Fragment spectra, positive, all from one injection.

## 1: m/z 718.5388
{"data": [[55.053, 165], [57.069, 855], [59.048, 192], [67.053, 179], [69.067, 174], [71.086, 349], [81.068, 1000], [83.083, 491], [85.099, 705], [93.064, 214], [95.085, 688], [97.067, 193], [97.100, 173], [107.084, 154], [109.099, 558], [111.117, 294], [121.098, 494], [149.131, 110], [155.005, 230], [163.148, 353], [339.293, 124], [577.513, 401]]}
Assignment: [M+H]+ of PE 34:1, C39H76NO8P (rule-based lipid annotation). Retention 1743 s.
Peak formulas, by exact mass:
  57.069 C4H9+
  67.053 C5H7+
  95.085 C7H11+
  97.100 C7H13+
  111.117 C8H15+
  163.148 C12H19+

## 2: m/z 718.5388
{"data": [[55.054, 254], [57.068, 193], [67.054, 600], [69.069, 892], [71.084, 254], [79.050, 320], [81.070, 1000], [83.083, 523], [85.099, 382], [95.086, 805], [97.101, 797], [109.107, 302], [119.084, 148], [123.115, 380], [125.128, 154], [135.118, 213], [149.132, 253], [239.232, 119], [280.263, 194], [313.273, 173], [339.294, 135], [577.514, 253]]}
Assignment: Lipid PE 34:1 (C39H76NO8P, [M+H]+); chains and positions are not fixed. Retention 1701 s.
Peak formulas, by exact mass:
  55.054 C4H7+
  67.054 C5H7+
  69.069 C5H9+
  81.070 C6H9+
  95.086 C7H11+
  97.101 C7H13+
  119.084 C9H11+
  149.132 C11H17+
  280.263 C18H34NO+
  313.273 C19H37O3+

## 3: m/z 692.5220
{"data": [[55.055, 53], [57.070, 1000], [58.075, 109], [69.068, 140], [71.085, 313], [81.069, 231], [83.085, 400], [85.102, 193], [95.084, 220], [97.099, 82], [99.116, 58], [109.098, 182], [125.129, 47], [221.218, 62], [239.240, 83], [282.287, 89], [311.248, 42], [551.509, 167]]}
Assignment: The ion is C37H75NO8P+. Class: Glycerophospholipids. Retention 1745 s.
Peak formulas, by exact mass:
  55.055 C4H7+
  57.070 C4H9+
  71.085 C5H11+
  81.069 C6H9+
  83.085 C6H11+
  85.102 C6H13+
  95.084 C7H11+
  99.116 C7H15+

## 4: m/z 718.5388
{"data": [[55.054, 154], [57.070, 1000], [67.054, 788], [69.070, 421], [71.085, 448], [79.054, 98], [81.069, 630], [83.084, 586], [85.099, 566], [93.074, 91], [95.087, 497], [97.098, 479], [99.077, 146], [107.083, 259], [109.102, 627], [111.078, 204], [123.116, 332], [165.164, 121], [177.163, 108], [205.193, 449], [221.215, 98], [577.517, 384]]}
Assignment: phosphatidylethanolamine; PE 34:1; C39H76NO8P; [M+H]+. Retention 1689 s.
Peak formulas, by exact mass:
  55.054 C4H7+
  57.070 C4H9+
  67.054 C5H7+
  69.070 C5H9+
  71.085 C5H11+
  79.054 C6H7+
  81.069 C6H9+
  109.102 C8H13+
  123.116 C9H15+
  165.164 C12H21+
  177.163 C13H21+
  205.193 C15H25+
  577.517 C37H69O4+

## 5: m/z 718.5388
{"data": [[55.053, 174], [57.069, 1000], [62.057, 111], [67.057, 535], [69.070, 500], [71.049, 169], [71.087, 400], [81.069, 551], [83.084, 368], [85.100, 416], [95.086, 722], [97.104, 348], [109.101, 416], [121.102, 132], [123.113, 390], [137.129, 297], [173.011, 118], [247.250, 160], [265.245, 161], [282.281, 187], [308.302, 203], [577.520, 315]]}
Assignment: [M+H]+ of PE 34:1, C39H76NO8P (rule-based lipid annotation). Retention 1714 s.
Peak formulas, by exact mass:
  57.069 C4H9+
  69.070 C5H9+
  71.049 C4H7O+
  81.069 C6H9+
  85.100 C6H13+
  95.086 C7H11+
  109.101 C8H13+

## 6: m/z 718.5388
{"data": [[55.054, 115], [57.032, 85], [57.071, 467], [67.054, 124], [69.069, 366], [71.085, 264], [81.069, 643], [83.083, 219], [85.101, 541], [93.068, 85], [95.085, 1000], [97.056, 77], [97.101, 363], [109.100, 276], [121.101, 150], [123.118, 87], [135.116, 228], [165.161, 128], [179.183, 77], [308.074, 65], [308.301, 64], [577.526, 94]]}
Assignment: The ion is C39H77NO8P+. Class: Glycerophospholipids. Retention 1727 s.
Peak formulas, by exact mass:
  55.054 C4H7+
  57.032 C3H5O+
  67.054 C5H7+
  69.069 C5H9+
  71.085 C5H11+
  81.069 C6H9+
  85.101 C6H13+
  95.085 C7H11+
  97.101 C7H13+
  121.101 C9H13+
  135.116 C10H15+

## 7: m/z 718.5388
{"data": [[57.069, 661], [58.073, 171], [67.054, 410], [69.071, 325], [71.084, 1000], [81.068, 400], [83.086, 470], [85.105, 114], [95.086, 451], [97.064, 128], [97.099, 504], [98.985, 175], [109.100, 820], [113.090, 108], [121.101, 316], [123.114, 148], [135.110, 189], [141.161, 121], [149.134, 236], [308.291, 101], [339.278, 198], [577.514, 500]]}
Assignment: Fragments are those of a phosphatidylethanolamine. Mass fits PE 34:1, C39H76NO8P, as [M+H]+. Retention 1729 s.
Peak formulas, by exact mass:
  57.069 C4H9+
  67.054 C5H7+
  71.084 C5H11+
  83.086 C6H11+
  97.064 C6H9O+
  121.101 C9H13+

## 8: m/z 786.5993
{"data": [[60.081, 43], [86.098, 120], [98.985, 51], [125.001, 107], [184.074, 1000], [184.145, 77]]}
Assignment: [M+H]+ of PC 36:2, C44H84NO8P (rule-based lipid annotation). Retention 1692 s.
Peak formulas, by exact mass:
  60.081 C3H10N+
  184.074 C12H10NO+

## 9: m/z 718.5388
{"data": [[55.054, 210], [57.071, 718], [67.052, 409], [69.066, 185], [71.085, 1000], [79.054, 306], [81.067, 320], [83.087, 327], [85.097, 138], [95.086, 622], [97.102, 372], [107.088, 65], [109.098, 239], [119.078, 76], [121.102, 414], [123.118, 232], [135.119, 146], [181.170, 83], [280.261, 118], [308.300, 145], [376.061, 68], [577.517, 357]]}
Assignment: Lipid: PE 34:1 (C39H76NO8P, [M+H]+). Sum composition; the individual chains are not resolved. Retention 1768 s.
Peak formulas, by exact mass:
  55.054 C4H7+
  71.085 C5H11+
  79.054 C6H7+
  95.086 C7H11+
  577.517 C37H69O4+

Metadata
Organism or sample type: Vibrio cholerae
MS platform: 6530A Q-TOF LC/MS
Preparation in this study: Cells washed with PBS, extracted with methanol:acetonitrile:ethyl acetate (1:1:1) by sonication, resuspended in water:acetonitrile 80:20. Nano-LC C18 with Q-TOF 6530 in positive mode, data-dependent MS2.
Strain: O1 El Tor A1552 smooth variant
Medium: Lysogeny Broth
Project: Vibrio cholerae in planktonic and biofilm growth modes exposed to Ag nanoparticles
